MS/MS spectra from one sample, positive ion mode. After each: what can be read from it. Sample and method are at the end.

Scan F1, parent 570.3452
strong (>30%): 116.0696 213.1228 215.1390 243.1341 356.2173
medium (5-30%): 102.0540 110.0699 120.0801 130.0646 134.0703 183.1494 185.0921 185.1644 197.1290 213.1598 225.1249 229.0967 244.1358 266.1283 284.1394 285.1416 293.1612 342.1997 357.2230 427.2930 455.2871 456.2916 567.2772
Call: Likely formula C27H47N5O8 ([M+H]+, ion C27H48N5O8+). RT 5.0 min.
Peak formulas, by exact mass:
  102.0540 C4H8NO2+
  110.0699 C5H8N3+
  116.0696 C5H10NO2+
  120.0801 C8H10N+
  130.0646 C9H8N+
  134.0703 C7H8N3+
  183.1494 C10H19N2O+
  185.0921 C8H13N2O3+
  185.1644 C10H21N2O+
  213.1228 C10H17N2O3+
  213.1598 C11H21N2O2+
  215.1390 C10H19N2O3+
  225.1249 C16H17O+
  229.0967 C13H13N2O2+
  266.1283 C16H16N3O+
  356.2173 C17H30N3O5+
  455.2871 C22H39N4O6+ loss of C5H9NO2

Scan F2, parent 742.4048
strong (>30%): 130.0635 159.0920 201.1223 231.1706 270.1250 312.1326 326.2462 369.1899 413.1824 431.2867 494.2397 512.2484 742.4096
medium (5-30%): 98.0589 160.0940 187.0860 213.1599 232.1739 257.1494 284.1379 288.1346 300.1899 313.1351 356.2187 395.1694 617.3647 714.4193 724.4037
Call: Likely formula C37H55N7O9 ([M+H]+, ion C37H56N7O9+). Likely class: Peptidomimetics. RT 7.8 min.
Peak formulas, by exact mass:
  98.0589 C5H8NO+
  130.0635 C9H8N+
  159.0920 C10H11N2+
  187.0860 C11H11N2O+
  201.1223 C9H17N2O3+
  213.1599 C11H21N2O2+
  284.1379 C16H18N3O2+
  312.1326 C17H18N3O3+
  714.4193 C36H56N7O8+ loss of CO
  724.4037 C37H54N7O8+ loss of H2O
  742.4096 C37H56N7O9+ precursor

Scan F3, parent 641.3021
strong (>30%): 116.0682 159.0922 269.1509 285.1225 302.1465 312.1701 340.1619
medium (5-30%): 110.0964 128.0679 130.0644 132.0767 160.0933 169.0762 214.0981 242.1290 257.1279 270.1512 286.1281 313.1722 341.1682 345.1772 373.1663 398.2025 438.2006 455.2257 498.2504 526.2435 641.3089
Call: Likely formula C35H40N6O6 ([M+H]+, ion C35H41N6O6+). RT 8.1 min.
Peak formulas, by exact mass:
  110.0964 C7H12N+
  130.0644 C9H8N+
  132.0767 C4H10N3O2+
  159.0922 C10H11N2+
  169.0762 C11H9N2+
  242.1290 C14H16N3O+
  526.2435 C30H32N5O4+ loss of C5H9NO2
  641.3089 C35H41N6O6+ precursor

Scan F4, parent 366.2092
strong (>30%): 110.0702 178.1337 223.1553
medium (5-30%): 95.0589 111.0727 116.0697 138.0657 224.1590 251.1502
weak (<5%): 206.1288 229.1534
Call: Likely formula C17H27N5O4 ([M+H]+, ion C17H28N5O4+). Likely class: Carboxylic acids and derivatives. RT 1.9 min.
Ranked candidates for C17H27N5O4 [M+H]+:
  CC(C)CC(NC(=O)C(N)Cc1cnc[nH]1)C(=O)N1CCCC1C(=O)O 0.44
  CCC(C)C(NC(=O)C(N)Cc1cnc[nH]1)C(=O)N1CCCC1C(=O)O 0.16
  not listed 0.40
Peak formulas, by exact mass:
  95.0589 C5H7N2+
  110.0702 C5H8N3+
  116.0697 C5H10NO2+
  138.0657 C6H8N3O+
  178.1337 C10H16N3+ loss of C7H12N2O4
  206.1288 C11H16N3O+ loss of C6H12N2O3
  223.1553 C11H19N4O+ loss of C6H9NO3
  229.1534 C11H21N2O3+ loss of C6H7N3O
  251.1502 C12H19N4O2+ loss of C5H9NO2

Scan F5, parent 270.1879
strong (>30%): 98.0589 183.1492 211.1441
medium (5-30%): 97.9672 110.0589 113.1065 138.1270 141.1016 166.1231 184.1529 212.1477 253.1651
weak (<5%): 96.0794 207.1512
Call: Likely formula C12H23N5O2 ([M+H]+, ion C12H24N5O2+). Likely class: Carboxylic acids and derivatives. RT 1.9 min.
Ranked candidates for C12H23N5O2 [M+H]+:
  cyclo(L-Leu-Arg), CC(C)CC1NC(=O)C(CCCNC(=N)N)NC1=O 0.44
  CCC(C)C1NC(=O)C(CCCNC(=N)N)NC1=O (in silico) 0.07
  not listed 0.49
Peak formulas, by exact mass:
  96.0794 C6H10N+ loss of C6H14N4O2
  98.0589 C5H8NO+ loss of C7H16N4O
  110.0589 C6H8NO+ loss of C6H16N4O
  113.1065 C6H13N2+ loss of C6H11N3O2
  138.1270 C9H16N+ loss of C3H8N4O2
  141.1016 C7H13N2O+ loss of C5H11N3O
  166.1231 C10H16NO+ loss of C2H8N4O
  183.1492 C10H19N2O+ loss of C2H5N3O
  211.1441 C11H19N2O2+ loss of CH5N3
  253.1651 C12H21N4O2+ loss of NH3

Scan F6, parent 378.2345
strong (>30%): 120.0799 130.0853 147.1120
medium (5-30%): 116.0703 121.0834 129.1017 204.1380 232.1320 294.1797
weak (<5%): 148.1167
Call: Likely formula C20H31N3O4 ([M+H]+, ion C20H32N3O4+). Likely class: Carboxylic acids and derivatives. RT 5.5 min.
Ranked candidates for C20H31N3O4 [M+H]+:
  CCCCC(=O)NC(Cc1ccccc1)C(=O)NC(CCCCN)C(=O)O (in silico) 0.09
  CC(C)CC(=O)NC(Cc1ccccc1)C(=O)NC(CCCCN)C(=O)O (in silico) 0.07
  not listed 0.84
Peak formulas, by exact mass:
  116.0703 C5H10NO2+
  120.0799 C8H10N+
  130.0853 C6H12NO2+
  147.1120 C6H15N2O2+
  204.1380 C13H18NO+ loss of C7H14N2O3
  232.1320 C14H18NO2+ loss of C6H14N2O2
  294.1797 C15H24N3O3+ loss of C5H8O

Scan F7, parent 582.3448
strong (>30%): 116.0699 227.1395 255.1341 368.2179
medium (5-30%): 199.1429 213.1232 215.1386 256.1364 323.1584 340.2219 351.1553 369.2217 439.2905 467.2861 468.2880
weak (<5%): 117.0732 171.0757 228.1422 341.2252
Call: Likely formula C28H47N5O8 ([M+H]+, ion C28H48N5O8+). Likely class: Carboxylic acids and derivatives. RT 5.7 min.
Peak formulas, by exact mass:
  116.0699 C5H10NO2+
  171.0757 C7H11N2O3+
  199.1429 C10H19N2O2+
  213.1232 C10H17N2O3+
  215.1386 C10H19N2O3+
  323.1584 C16H23N2O5+
  351.1553 C17H23N2O6+
  368.2179 C18H30N3O5+
  467.2861 C23H39N4O6+ loss of C5H9NO2

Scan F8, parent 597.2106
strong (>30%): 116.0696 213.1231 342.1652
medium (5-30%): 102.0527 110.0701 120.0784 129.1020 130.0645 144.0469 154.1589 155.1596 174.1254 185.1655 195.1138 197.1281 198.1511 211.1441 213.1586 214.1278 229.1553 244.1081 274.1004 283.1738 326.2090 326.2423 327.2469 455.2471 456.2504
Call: Formula C32H31F3N2O6 ([M+H]+), rings plus double bonds: 17. No structure assigned. RT 5.4 min.
Peak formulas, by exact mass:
  102.0527 C4H8NO2+
  116.0696 C5H10NO2+
  120.0784 C8H10N+
  144.0469 C3H8F2NO3+
  154.1589 C10H20N+
  174.1254 C12H16N+
  185.1655 C10H21N2O+
  213.1586 C11H21N2O2+
  455.2471 C30H32FN2O+ loss of C2F2O5

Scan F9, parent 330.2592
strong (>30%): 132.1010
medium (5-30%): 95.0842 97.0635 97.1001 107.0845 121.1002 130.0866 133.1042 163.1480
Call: Likely formula C18H35NO4 ([M+H]+, ion C18H36NO4+). Likely class: Carboxylic acids and derivatives. RT 9.7 min.
Ranked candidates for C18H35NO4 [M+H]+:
  3-hydroxylauroyl leucine, CCCCCCCCCC(O)CC(=O)NC(CC(C)C)C(=O)O (in silico) 0.18
  not listed 0.82
Peak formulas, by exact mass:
  95.0842 C7H11+
  97.0635 C6H9O+
  97.1001 C7H13+
  107.0845 C8H11+
  121.1002 C9H13+
  130.0866 C6H12NO2+
  132.1010 C6H14NO2+ loss of C12H22O2
  163.1480 C12H19+ loss of C6H17NO4

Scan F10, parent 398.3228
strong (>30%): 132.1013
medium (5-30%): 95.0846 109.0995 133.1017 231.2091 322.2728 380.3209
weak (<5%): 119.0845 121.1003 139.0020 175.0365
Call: Composition C23H44NO4+; not identified further. Likely class: Carboxylic acids and derivatives. RT 11.7 min.
Peak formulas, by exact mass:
  95.0846 C7H11+
  109.0995 C8H13+
  119.0845 C9H11+
  121.1003 C9H13+
  132.1013 C6H14NO2+
  322.2728 C20H36NO2+ loss of C3H8O2

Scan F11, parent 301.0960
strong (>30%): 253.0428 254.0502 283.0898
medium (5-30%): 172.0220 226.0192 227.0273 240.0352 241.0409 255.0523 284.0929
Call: Likely formula C16H16N2O2S ([M+H]+, ion C16H17N2O2S+). RT 8.6 min.
Peak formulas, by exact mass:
  172.0220 C10H6NS+ loss of C6H11NO2
  227.0273 C12H7N2OS+ loss of C4H10O
  253.0428 C14H9N2OS+ loss of C2H8O
  283.0898 C16H15N2OS+ loss of H2O

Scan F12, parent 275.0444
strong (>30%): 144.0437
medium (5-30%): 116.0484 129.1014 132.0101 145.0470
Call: Likely formula C13H10N2O3S ([M+H]+, ion C13H11N2O3S+). RT 6.5 min.
Ranked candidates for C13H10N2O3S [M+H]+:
  Indolokine A4, O=C(C1=NC(C(=O)O)CS1)c1c[nH]c2ccccc12 0.15
  not listed 0.85
Peak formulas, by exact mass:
  116.0484 C8H6N+ loss of C5H5NO3S
  132.0101 C4H6NO2S+ loss of C9H5NO
  144.0437 C9H6NO+ loss of C4H5NO2S

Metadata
Source: Photorhabdus or Xenorhabdus
Mass spectrometer: impact
Preparation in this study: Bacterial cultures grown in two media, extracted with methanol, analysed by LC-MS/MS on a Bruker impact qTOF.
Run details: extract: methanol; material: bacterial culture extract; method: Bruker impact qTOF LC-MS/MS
Data set: PhotoXeno Thai screen
Keywords: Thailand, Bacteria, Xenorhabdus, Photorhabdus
